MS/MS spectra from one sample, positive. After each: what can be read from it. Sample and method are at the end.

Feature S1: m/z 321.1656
strong (>30%): 221.1284 [C12H17N2O2+] 267.1339 [C13H19N2O4+]
medium (5-30%): 85.0397 [C3H5N2O+] 86.0964 [C5H12N+] 108.0444 [C6H6NO+] 126.0552 [C6H8NO2+] 132.1021 [C6H14NO2+] 143.1181 [C7H15N2O+] 144.0656 [C6H10NO3+] 153.0660 [C7H9N2O2+] 189.1236 [C8H17N2O3+] 222.1321 268.1373 285.1440 [C13H21N2O5+]
weak (<5%): 81.0336 136.0397 154.0500 199.1082 [C9H15N2O3+] 210.1128 258.1334 303.1553
Assignment: Likely formula C13H24N2O7 ([M+H]+, ion C13H25N2O7+). Confidence 0.94. Retention 44 s.

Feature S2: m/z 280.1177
strong (>30%): 116.0707 [C5H10NO2+] 120.0809 [C8H10N+] 131.0578 136.0760 [C8H10NO+] 234.1124 [C13H16NO3+] 262.1072 [C14H16NO4+] 280.1178 [C14H18NO5+ (precursor)]
medium (5-30%): 70.0653 [C4H8N+] 72.0811 [C4H10N+] 81.0337 [C5H5O+] 84.0808 [C5H10N+] 85.0285 [C4H5O2+] 86.0965 [C5H12N+] 87.0316 91.0542 [C7H7+] 97.0285 [C5H5O2+] 104.0528 114.0552 [C5H8NO2+] 117.0739 130.0652 [C9H8N+] 131.0494 [C9H7O+] 132.0810 [C9H10N+] 136.0619 137.0792 144.0808 [C10H10N+] 156.0808 [C11H10N+] 162.0411 166.0861 [C9H12NO2+] 178.0865 [C10H12NO2+] 180.0658 [C9H10NO3+] 198.0917 [C13H12NO+] 216.1019 [C13H14NO2+] 235.1160 244.0967 [C14H14NO3+] 262.0923 262.1285
Assignment: The ion is C14H18NO5+. Class: Carboxylic acids and derivatives. Confidence 1.00. Retention 44 s.

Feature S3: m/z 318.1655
strong (>30%): 86.0965 [C5H12N+] 132.1022 [C6H14NO2+] 141.0660 [C6H9N2O2+] 159.0763 [C6H11N2O3+] 187.0716 [C7H11N2O4+]
medium (5-30%): 70.0653 [C4H8N+] 72.0811 [C4H10N+] 74.0338 74.0601 [C3H8NO+] 84.0445 [C4H6NO+] 84.0809 [C5H10N+] 88.0393 [C3H6NO2+] 88.0755 [C4H10NO+] 90.0549 [C3H8NO2+] 96.0445 [C5H6NO+] 102.0549 [C4H8NO2+] 130.0503 [C5H8NO3+] 130.0650 [C9H8N+] 136.8400 143.1180 [C7H15N2O+] 159.0915 [C10H11N2+] 189.1230 [C8H17N2O3+] 203.1394 [C9H19N2O3+] 255.1334 [C12H19N2O4+]
Assignment: Likely formula C13H23N3O6 ([M+H]+, ion C13H24N3O6+). Confidence 0.95. Retention 57 s.
Structure candidates for C13H23N3O6 [M+H]+, most likely first: Glu-Gly-Leu, CC(C)CC(NC(=O)CNC(=O)C(N)CCC(=O)O)C(=O)O: 0.16; Glu-Gly-Ile, CCC(C)C(NC(=O)CNC(=O)C(N)CCC(=O)O)C(=O)O: 0.08; something else: 0.76

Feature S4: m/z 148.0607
strong (>30%): 84.0445 [C4H6NO+] 102.0550 [C4H8NO2+]
medium (5-30%): 84.0809 87.0441 130.0501 [C5H8NO3+] 148.0606 [C5H10NO4+ (precursor)]
weak (<5%): 85.0478 105.0335 130.0866 130.9666
Assignment: Neutral formula C5H9NO4 ([M+H]+); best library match glutamic acid, SMILES NC(CCC(=O)O)C(=O)O. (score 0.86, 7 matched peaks). Retention 39 s.

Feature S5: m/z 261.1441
strong (>30%): 84.0445 [C4H6NO+] 86.0965 [C5H12N+] 132.1021 [C6H14NO2+]
medium (5-30%): 69.0702 87.0998 125.0963 130.0501 [C5H8NO3+] 133.1056 143.1068 164.9205 164.9303 198.1129 [C10H16NO3+] 244.1182 [C11H18NO5+] 261.1447 [C11H21N2O5+ (precursor)]
weak (<5%): 170.1178 [C9H16NO2+]
Assignment: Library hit: gamma-Glutamylleucine; C11H20N2O5; [M+H]+; CC(C)CC(N=C(O)CCC(N)C(=O)O)C(=O)O. No standard was run, so an isomer is possible. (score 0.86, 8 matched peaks). Retention 58 s.

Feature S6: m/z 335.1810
strong (>30%): 122.0602 [C7H8NO+] 235.1442 [C13H19N2O2+] 281.1494 [C14H21N2O4+]
medium (5-30%): 72.0810 [C4H10N+] 84.0809 [C5H10N+] 86.0965 [C5H12N+] 124.0759 [C7H10NO+] 132.1023 [C6H14NO2+] 140.0709 [C7H10NO2+] 158.0812 [C7H12NO3+] 203.1394 [C9H19N2O3+] 213.1237 [C10H17N2O3+] 253.1541 [C13H21N2O3+] 282.1533 299.1606 [C14H23N2O5+] 317.1714 [C14H25N2O6+]
weak (<5%): 69.0338 70.0654 [C4H8N+] 86.0600 116.0708 129.1024 157.0607 [C6H9N2O3+] 164.1075 [C10H14NO+] 167.0816 168.0651 236.1473
Assignment: Likely formula C14H26N2O7 ([M+H]+, ion C14H27N2O7+). Confidence 0.71. Retention 37 s.

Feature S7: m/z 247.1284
strong (>30%): 60.0448 [C2H6NO+] 72.0810 [C4H10N+] 104.0528 116.0707 [C5H10NO2+] 118.0864 [C5H12NO2+]
medium (5-30%): 56.0499 [C3H6N+] 69.0701 [C5H9+] 70.0655 [C4H8N+] 84.0444 [C4H6NO+] 84.0808 [C5H10N+] 85.0648 [C5H9O+] 86.0600 [C4H8NO+] 86.0964 [C5H12N+] 88.0393 [C3H6NO2+] 93.9564 102.0550 [C4H8NO2+] 105.0561 107.0855 [C8H11+] 117.0741 124.0871 126.0781 130.0501 [C5H8NO3+] 132.1022 [C6H14NO2+] 135.0810 [C9H11O+] 141.1026 [C7H13N2O+] 167.1065 195.1021 201.1236 [C9H17N2O3+] 218.1924 224.9271 228.8737 229.1187 [C10H17N2O4+]
weak (<5%): 61.0401 74.0602 [C3H8NO+] 132.9395 193.9807
Assignment: Likely formula C10H18N2O5 ([M+H]+, ion C10H19N2O5+). Class: Carboxylic acids and derivatives. Confidence 0.97. Retention 49 s.

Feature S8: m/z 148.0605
strong (>30%): 84.0445 [C4H6NO+] 102.0550 [C4H8NO2+]
medium (5-30%): 84.0808 130.0501 [C5H8NO3+] 148.0606 [C5H10NO4+ (precursor)]
weak (<5%): 85.0478 130.0865
Assignment: [M+H]+, C5H9NO4, C(=O)(O)C(N)CCC(=O)O, glutamic acid [level 2]. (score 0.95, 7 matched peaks). Retention 27 s.

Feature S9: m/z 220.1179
strong (>30%): 72.0810 167.0704 [C9H11O3+] 185.0812 [C9H13O4+]
medium (5-30%): 70.0654 74.0603 84.9597 85.0285 [C4H5O2+] 90.0549 90.9766 97.0649 [C6H9O+] 101.0234 [C4H5O3+] 121.0649 [C8H9O+] 123.0805 [C8H11O+] 125.0600 [C7H9O2+] 139.0755 [C8H11O2+] 141.0912 [C8H13O2+] 143.0705 [C7H11O3+] 149.0599 [C9H9O2+] 158.0964 168.1020 175.1232 176.1072 185.1288 186.0766 [C8H12NO4+] 186.0838 186.1130 203.0913 [C9H15O5+] 203.1393 204.1236
weak (<5%): 67.0545 [C5H7+] 71.0494 [C4H7O+] 91.8883 150.0635 156.0656 [C7H10NO3+] 172.9522 204.0869 [C8H14NO5+]
Assignment: The ion is C9H18NO5+. Confidence 1.00. Retention 46 s.

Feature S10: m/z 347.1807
strong (>30%): 186.1127 [C9H16NO3+] 293.1496 [C15H21N2O4+] 311.1600 [C15H23N2O5+]
medium (5-30%): 60.0448 [C2H6NO+] 72.0810 [C4H10N+] 84.0808 [C5H10N+] 86.0964 [C5H12N+] 116.0707 [C5H10NO2+] 126.0552 [C6H8NO2+] 150.0915 [C9H12NO+] 154.0498 [C7H8NO3+] 168.1021 [C9H14NO2+] 171.0763 [C7H11N2O3+] 187.1159 189.0871 [C7H13N2O4+] 199.1212 204.1232 [C9H18NO4+] 215.1391 [C10H19N2O3+] 217.0817 [C8H13N2O5+] 268.8916 294.1524 312.1628 329.1697 347.1807 [C15H27N2O7+ (precursor)]
weak (<5%): 69.0701 70.0653 [C4H8N+] 91.8892 118.0863 132.1023 [C6H14NO2+] 152.1069 [C9H14NO+] 155.0450 169.8845 183.1327 196.0963 277.2938 311.0873
Assignment: Likely formula C15H26N2O7 ([M+H]+, ion C15H27N2O7+). Confidence 0.73. Retention 46 s.

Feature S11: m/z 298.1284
strong (>30%): 120.0809 [C8H10N+] 234.1123 [C13H16NO3+] 262.1072 [C14H16NO4+] 280.1177 [C14H18NO5+]
medium (5-30%): 87.0315 91.0542 [C7H7+] 130.0653 [C9H8N+] 131.0579 132.0810 [C9H10N+] 144.0809 [C10H10N+] 156.0808 [C11H10N+] 166.0862 [C9H12NO2+] 198.0917 [C13H12NO+] 216.1018 [C13H14NO2+] 235.1157 252.1227 [C13H18NO4+] 263.1108 281.1212
weak (<5%): 85.0285 [C4H5O2+] 116.0707 121.0842 131.0500 [C9H7O+] 162.0913 [C10H12NO+] 178.0864 [C10H12NO2+] 244.0968 [C14H14NO3+]
Assignment: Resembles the [M+H]+ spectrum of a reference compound (O=CC(NC(Cc1ccccc1)C(=O)O)C(O)C(O)C(O)CO, m/z 328.1391); the precursor differs by -CH2O. 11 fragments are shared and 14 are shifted. Likely C14H19NO6, observed as [M+H]+. The link is tentative. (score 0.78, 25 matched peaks). Retention 44 s.

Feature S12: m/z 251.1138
strong (>30%): 137.0461 [C5H5N4O+] 251.1137 [C11H15N4O3+ (precursor)]
medium (5-30%): 69.0701 [C5H9+] 70.0654 [C4H8N+] 72.0810 [C4H10N+] 73.0650 [C4H9O+] 97.0648 [C6H9O+] 232.1180
weak (<5%): 138.0494 186.1127 234.1125
Assignment: Likely formula C11H14N4O3 ([M+H]+, ion C11H15N4O3+). Confidence 0.91. Retention 42 s.
Structure candidates for C11H14N4O3 [M+H]+, most likely first: O=C(O)CCCCCn1cnc2c(=O)[nH]cnc21 (in silico): 0.18; Aristeromycin M, CC1CC(n2cnc3c(=O)[nH]cnc32)C(O)C1O: 0.06; something else: 0.76

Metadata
Species: Homo sapiens
Acquired on: Q Exactive
Clinical group: schizophrenia
Method: positive mode, Q Exactive
Material: stool
Data set: Schizophrenia and aging study
